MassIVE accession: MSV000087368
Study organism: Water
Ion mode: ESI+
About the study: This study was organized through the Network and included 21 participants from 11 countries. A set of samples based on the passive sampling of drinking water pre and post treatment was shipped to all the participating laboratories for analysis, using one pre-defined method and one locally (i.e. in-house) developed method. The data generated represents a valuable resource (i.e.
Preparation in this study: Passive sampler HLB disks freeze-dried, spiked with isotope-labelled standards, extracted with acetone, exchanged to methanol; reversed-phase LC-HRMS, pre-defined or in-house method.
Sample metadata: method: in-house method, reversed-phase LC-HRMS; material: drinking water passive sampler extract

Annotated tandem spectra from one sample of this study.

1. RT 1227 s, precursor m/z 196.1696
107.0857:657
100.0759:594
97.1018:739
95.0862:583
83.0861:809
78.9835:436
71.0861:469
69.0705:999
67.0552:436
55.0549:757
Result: Ion formula C12H22NO+; adduct and structure open. Confidence 0.95.
Assigned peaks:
  107.0857 = C8H11+ loss of C4H11NO
  100.0759 = C5H10NO+ loss of C7H12
  97.1018 = C7H13+ loss of C5H9NO
  95.0862 = C7H11+ loss of C5H11NO
  83.0861 = C6H11+ loss of C6H11NO
  71.0861 = C5H11+ loss of C7H11NO
  69.0705 = C5H9+ loss of C7H13NO
  67.0552 = C5H7+ loss of C7H15NO
  55.0549 = C4H7+ loss of C8H15NO
Chance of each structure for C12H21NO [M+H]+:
  C#CNC(=O)CCCCCCCCC (in silico) 7%
  11-isocyanatoundec-1-ene, C=CCCCCCCCCCN=C=O 7%
  undecanoyl cyanide, CCCCCCCCCCC(=O)C#N 3%
  none of these 83%

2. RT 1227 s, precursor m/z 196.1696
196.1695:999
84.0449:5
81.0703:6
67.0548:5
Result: Ion formula C12H22NO+; adduct and structure open. Confidence 1.00.
Assigned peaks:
  196.1695 = C12H22NO+ precursor
  84.0449 = C4H6NO+ loss of C8H16
  81.0703 = C6H9+ loss of C6H13NO
  67.0548 = C5H7+ loss of C7H15NO

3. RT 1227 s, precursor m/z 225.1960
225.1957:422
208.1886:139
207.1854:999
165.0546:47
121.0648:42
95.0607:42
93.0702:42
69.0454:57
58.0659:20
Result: C13H25N2O+; most likely C13H24N2O as [M+H]+. No structure assigned. Confidence 0.96.
Assigned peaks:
  225.1957 = C13H25N2O+ precursor
  207.1854 = C13H23N2+ loss of H2O
  121.0648 = C8H9O+ loss of C5H16N2
  95.0607 = C5H7N2+ loss of C8H18O
  93.0702 = C7H9+ loss of C6H16N2O
  69.0454 = C3H5N2+ loss of C10H20O
Chance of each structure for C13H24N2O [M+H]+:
  1-(1H-imidazol-2-yl)decan-1-ol, CCCCCCCCCC(O)c1ncc[nH]1 36%
  1-(1H-imidazol-2-yl)decan-2-ol, CCCCCCCCC(O)Cc1ncc[nH]1 12%
  CCCCCCCCCC(O)c1cnc[nH]1 (in silico) 4%
  none of these 48%
